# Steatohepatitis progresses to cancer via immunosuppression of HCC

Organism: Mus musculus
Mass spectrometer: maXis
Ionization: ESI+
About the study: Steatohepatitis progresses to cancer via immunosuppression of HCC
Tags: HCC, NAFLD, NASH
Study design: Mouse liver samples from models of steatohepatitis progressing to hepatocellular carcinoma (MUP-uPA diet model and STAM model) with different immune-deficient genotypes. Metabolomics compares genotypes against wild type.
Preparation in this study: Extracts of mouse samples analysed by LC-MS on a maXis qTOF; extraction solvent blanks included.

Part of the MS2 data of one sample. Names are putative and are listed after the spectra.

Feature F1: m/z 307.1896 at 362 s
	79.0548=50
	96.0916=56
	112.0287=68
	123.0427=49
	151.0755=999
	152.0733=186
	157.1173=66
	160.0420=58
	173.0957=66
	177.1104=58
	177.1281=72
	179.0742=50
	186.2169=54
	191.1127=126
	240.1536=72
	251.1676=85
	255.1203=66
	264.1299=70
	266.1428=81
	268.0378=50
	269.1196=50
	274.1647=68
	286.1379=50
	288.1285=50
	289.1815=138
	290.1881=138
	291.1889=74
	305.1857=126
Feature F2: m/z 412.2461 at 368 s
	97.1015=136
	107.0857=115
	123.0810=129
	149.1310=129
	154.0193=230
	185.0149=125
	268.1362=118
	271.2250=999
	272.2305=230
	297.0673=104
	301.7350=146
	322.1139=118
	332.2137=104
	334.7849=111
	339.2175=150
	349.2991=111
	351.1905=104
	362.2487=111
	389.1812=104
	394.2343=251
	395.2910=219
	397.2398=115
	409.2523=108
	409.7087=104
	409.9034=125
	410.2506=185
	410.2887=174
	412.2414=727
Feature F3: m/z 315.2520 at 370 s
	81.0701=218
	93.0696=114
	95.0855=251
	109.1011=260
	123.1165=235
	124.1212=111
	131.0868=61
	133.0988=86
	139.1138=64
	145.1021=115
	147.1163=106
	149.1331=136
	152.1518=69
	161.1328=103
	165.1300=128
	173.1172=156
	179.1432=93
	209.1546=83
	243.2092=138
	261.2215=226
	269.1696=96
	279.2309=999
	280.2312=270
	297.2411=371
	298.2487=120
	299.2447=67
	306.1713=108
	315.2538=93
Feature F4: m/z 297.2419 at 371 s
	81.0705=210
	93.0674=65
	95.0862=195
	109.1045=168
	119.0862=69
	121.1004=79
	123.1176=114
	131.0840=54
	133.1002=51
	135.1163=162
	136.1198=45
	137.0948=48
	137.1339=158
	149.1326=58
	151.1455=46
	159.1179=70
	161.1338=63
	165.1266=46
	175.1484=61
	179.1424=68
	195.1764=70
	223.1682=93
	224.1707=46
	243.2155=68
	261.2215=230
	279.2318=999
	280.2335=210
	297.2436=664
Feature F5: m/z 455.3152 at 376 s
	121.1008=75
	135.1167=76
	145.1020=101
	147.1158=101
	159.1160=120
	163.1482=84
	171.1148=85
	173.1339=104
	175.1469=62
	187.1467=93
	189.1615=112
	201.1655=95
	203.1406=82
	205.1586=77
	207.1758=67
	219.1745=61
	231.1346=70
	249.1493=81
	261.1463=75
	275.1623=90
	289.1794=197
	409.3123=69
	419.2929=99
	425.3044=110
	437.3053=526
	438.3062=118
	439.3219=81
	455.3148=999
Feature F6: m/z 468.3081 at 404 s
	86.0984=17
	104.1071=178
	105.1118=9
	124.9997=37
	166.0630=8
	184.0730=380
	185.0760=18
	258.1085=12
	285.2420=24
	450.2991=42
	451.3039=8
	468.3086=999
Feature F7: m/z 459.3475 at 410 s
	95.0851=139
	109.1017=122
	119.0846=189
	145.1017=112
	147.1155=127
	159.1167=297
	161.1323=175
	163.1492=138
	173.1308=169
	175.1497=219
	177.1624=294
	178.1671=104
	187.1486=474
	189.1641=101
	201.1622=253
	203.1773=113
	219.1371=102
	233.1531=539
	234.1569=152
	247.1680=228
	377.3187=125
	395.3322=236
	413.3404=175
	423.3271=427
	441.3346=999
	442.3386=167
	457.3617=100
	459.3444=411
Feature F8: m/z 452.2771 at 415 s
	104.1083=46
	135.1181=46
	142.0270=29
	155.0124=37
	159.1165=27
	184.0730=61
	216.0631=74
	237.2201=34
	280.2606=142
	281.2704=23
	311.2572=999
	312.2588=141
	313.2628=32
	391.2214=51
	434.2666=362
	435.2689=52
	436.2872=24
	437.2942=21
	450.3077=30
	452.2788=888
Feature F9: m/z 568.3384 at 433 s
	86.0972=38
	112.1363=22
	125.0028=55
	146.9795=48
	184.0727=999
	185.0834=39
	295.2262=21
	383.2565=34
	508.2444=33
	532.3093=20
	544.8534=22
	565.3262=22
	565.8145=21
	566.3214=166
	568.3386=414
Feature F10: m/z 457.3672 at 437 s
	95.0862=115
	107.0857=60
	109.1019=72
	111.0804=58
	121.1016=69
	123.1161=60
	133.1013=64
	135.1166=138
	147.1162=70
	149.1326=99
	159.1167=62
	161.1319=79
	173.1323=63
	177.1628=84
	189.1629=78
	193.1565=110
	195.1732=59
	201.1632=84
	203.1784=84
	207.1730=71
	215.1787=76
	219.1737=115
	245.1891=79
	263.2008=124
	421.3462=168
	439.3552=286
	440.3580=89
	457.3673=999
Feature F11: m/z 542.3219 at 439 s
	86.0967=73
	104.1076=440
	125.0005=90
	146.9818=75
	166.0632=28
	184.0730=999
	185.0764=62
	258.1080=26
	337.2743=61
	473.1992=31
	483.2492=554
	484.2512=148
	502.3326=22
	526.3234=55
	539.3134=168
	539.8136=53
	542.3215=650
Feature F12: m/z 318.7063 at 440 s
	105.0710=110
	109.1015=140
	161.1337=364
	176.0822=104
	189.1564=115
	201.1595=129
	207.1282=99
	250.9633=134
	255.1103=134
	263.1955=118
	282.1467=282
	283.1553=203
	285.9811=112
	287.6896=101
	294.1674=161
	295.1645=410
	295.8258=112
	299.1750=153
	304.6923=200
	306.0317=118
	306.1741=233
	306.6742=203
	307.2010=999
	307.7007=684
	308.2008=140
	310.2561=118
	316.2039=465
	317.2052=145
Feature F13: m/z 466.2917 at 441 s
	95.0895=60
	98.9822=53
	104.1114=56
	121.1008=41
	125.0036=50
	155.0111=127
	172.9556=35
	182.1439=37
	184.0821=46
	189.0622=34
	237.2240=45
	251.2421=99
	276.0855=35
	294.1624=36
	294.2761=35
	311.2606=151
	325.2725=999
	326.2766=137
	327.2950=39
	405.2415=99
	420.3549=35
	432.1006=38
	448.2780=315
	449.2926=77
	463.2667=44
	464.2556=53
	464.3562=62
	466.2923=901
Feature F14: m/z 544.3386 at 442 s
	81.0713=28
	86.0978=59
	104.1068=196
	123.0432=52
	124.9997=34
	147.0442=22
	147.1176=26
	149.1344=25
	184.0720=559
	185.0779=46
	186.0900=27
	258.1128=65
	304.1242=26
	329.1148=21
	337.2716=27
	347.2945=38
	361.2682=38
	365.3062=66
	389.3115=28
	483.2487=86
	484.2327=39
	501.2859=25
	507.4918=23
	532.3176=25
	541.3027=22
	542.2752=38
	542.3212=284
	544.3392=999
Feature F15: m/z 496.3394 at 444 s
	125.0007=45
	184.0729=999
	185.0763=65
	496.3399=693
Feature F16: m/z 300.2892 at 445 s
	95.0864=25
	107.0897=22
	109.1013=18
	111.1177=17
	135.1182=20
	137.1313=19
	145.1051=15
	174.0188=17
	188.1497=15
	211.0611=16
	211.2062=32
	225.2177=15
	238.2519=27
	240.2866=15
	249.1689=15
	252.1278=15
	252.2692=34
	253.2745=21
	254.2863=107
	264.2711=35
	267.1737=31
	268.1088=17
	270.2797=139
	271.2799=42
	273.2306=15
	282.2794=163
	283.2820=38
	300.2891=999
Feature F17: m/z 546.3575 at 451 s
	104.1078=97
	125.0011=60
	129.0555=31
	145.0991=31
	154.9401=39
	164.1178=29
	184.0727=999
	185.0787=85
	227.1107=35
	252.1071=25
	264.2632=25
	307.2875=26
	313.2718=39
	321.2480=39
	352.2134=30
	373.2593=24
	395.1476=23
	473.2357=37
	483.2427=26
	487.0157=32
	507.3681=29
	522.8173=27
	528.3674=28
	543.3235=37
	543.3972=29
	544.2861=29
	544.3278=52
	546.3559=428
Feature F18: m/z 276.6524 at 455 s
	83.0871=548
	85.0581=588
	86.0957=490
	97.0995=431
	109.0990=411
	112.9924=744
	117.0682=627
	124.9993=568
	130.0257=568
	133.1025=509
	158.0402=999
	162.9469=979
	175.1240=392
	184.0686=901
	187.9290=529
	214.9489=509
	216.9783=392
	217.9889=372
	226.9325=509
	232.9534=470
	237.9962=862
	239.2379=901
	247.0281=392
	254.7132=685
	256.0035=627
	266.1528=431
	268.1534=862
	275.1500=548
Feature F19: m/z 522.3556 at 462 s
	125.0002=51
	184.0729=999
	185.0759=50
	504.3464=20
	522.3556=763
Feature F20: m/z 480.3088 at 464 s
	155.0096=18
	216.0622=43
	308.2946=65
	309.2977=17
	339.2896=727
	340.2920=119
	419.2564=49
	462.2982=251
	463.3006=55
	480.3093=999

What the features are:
F1 (307.1896): Composition C18H27O4+; not identified further. Estimated probability 0.97.
Assigned peaks: m/z 290.1881 C18H26O3+•; m/z 177.1281 C12H17O+; m/z 173.0957 C12H13O+; m/z 151.0755 C9H11O2+; m/z 79.0548 C6H7+
Chance of each structure for C18H26O4 [M+H]+: 5'-Carboxy-gamma-chromanol, Cc1c(O)cc2c(c1C)OC(C)(CCCC(C)C(=O)O)CC2 21%; other 79%
F2 (412.2461): Level 3: LPE 13:0 | C18H38NO7P | [M+H]+.
Assigned peaks: m/z 412.2414 C18H39NO7P+ precursor; m/z 394.2343 C18H37NO6P+; m/z 123.0810 C8H11O+; m/z 107.0857 C8H11+; m/z 97.1015 C7H13+
F3 (315.2520): Composition C18H35O4+; not identified further.
Assigned peaks: m/z 315.2538 C18H35O4+ precursor; m/z 297.2411 C18H33O3+; m/z 279.2309 C18H31O2+; m/z 261.2215 C18H29O+; m/z 173.1172 C9H17O3+; m/z 161.1328 C12H17+; m/z 149.1331 C11H17+; m/z 147.1163 C11H15+; m/z 123.1165 C9H15+; m/z 109.1011 C8H13+; m/z 95.0855 C7H11+; m/z 93.0696 C7H9+; m/z 81.0701 C6H9+
F4 (297.2419): Composition C18H33O3+; not identified further. Possibly formed in the source.
Assigned peaks: m/z 297.2436 C18H33O3+ precursor; m/z 279.2318 C18H31O2+; m/z 261.2215 C18H29O+; m/z 223.1682 C14H23O2+; m/z 179.1424 C12H19O+; m/z 165.1266 C11H17O+; m/z 149.1326 C11H17+; m/z 135.1163 C10H15+; m/z 133.1002 C10H13+; m/z 123.1176 C9H15+; m/z 121.1004 C9H13+; m/z 119.0862 C9H11+; m/z 95.0862 C7H11+; m/z 81.0705 C6H9+
F5 (455.3152): Composition C29H43O4+; not identified further.
Assigned peaks: m/z 455.3148 C29H43O4+ precursor; m/z 437.3053 C29H41O3+; m/z 425.3044 C28H41O3+; m/z 419.2929 C29H39O2+; m/z 289.1794 C18H25O3+; m/z 249.1493 C15H21O3+; m/z 219.1745 C15H23O+; m/z 205.1586 C14H21O+; m/z 163.1482 C12H19+; m/z 159.1160 C12H15+; m/z 147.1158 C11H15+; m/z 145.1020 C11H13+; m/z 135.1167 C10H15+; m/z 121.1008 C9H13+
F6 (468.3081): Level 3: LPC 14:0 | C22H46NO7P | [M+H]+.
Assigned peaks: m/z 468.3086 C22H47NO7P+ precursor; m/z 450.2991 C22H45NO6P+; m/z 285.2420 C17H33O3+; m/z 184.0730 C5H15NO4P+; m/z 124.9997 C2H6O4P+; m/z 104.1071 C5H14NO+
F7 (459.3475): Composition C29H47O4+; not identified further. Likely class: Prenol lipids.
Assigned peaks: m/z 459.3444 C29H47O4+ precursor; m/z 441.3346 C29H45O3+; m/z 423.3271 C29H43O2+; m/z 413.3404 C28H45O2+; m/z 395.3322 C28H43O+; m/z 377.3187 C28H41+; m/z 247.1680 C16H23O2+; m/z 233.1531 C15H21O2+; m/z 219.1371 C14H19O2+; m/z 189.1641 C14H21+; m/z 187.1486 C14H19+; m/z 161.1323 C12H17+; m/z 159.1167 C12H15+; m/z 145.1017 C11H13+; m/z 119.0846 C9H11+; m/z 109.1017 C8H13+; m/z 95.0851 C7H11+
F8 (452.2771): Composition C21H43NO7P+; not identified further. Likely class: Glycerophospholipids.
Assigned peaks: m/z 452.2788 C21H43NO7P+ precursor; m/z 434.2666 C21H41NO6P+; m/z 311.2572 C19H35O3+; m/z 216.0631 C5H15NO6P+; m/z 184.0730 C5H15NO4P+
F9 (568.3384): Composition C30H51NO7P+; not identified further.
Assigned peaks: m/z 568.3386 C30H51NO7P+ precursor; m/z 184.0727 C5H15NO4P+
F10 (457.3672): C30H49O3+; most likely C30H48O3 as [M+H]+. No structure assigned.
Assigned peaks: m/z 457.3673 C30H49O3+ precursor; m/z 439.3552 C30H47O2+; m/z 421.3462 C30H45O+; m/z 263.2008 C17H27O2+; m/z 245.1891 C17H25O+; m/z 219.1737 C15H23O+; m/z 215.1787 C16H23+; m/z 203.1784 C15H23+; m/z 201.1632 C15H21+; m/z 189.1629 C14H21+; m/z 177.1628 C13H21+; m/z 173.1323 C13H17+; m/z 161.1319 C12H17+; m/z 159.1167 C12H15+; m/z 149.1326 C11H17+; m/z 147.1162 C11H15+; m/z 135.1166 C10H15+; m/z 133.1013 C10H13+; m/z 123.1161 C9H15+; m/z 121.1016 C9H13+; m/z 111.0804 C7H11O+; m/z 109.1019 C8H13+; m/z 107.0857 C8H11+; m/z 95.0862 C7H11+
F11 (542.3219): Composition C26H50NNaO7P+; not identified further.
Assigned peaks: m/z 542.3215 C26H50NNaO7P+ precursor; m/z 483.2492 C23H41NaO7P+; m/z 337.2743 C21H37O3+; m/z 146.9818 C2H5NaO4P+; m/z 104.1076 C5H14NO+; m/z 86.0967 C5H12N+
F12 (318.7063): Not annotated.
F13 (466.2917): lysophosphatidylethanolamine; LPE 17:1; C22H44NO7P; [M+H]+.
Assigned peaks: m/z 466.2923 C22H45NO7P+ precursor; m/z 405.2415 C20H38O6P+; m/z 325.2725 C20H37O3+; m/z 155.0111 C3H8O5P+; m/z 121.1008 C9H13+
F14 (544.3386): Level 3: LPC 20:4 | C28H50NO7P | [M+H]+.
Assigned peaks: m/z 544.3392 C28H51NO7P+ precursor; m/z 365.3062 C23H41O3+; m/z 347.2945 C23H39O2+; m/z 258.1128 C15H16NO3+; m/z 184.0720 C9H12O4+•; m/z 147.1176 C11H15+; m/z 124.9997 C2H6O4P+; m/z 123.0432 C7H7O2+; m/z 104.1068 C5H14NO+
F15 (496.3394): Composition C24H51NO7P+; not identified further. Likely class: Glycerophospholipids.
Assigned peaks: m/z 496.3399 C24H51NO7P+ precursor; m/z 184.0729 C5H15NO4P+; m/z 125.0007 C2H6O4P+
F16 (300.2892): Composition C18H38NO2+; not identified further. Estimated probability 1.00.
Assigned peaks: m/z 300.2891 C18H38NO2+ precursor; m/z 282.2794 C18H36NO+; m/z 270.2797 C17H36NO+; m/z 252.2692 C17H34N+; m/z 238.2519 C16H32N+; m/z 211.2062 C14H27O+; m/z 111.1177 C8H15+; m/z 109.1013 C8H13+; m/z 95.0864 C7H11+
F17 (546.3575): Lipid: LPC 20:3 (C28H52NO7P, [M+H]+).
Assigned peaks: m/z 546.3559 C28H53NO7P+ precursor; m/z 184.0727 C5H15NO4P+; m/z 104.1078 C5H14NO+
F18 (276.6524): Not annotated.
F19 (522.3556): Composition C26H53NO7P+; not identified further. Estimated probability 1.00.
Assigned peaks: m/z 522.3556 C26H53NO7P+ precursor; m/z 184.0729 C5H15NO4P+; m/z 125.0002 C2H6O4P+
F20 (480.3088): Fragments are those of a lysophosphatidylethanolamine. Mass fits LPE 18:1, C23H46NO7P, as [M+H]+.
Assigned peaks: m/z 480.3093 C23H47NO7P+ precursor; m/z 462.2982 C23H45NO6P+; m/z 419.2564 C21H40O6P+; m/z 339.2896 C21H39O3+; m/z 308.2946 C20H38NO+; m/z 216.0622 C5H15NO6P+
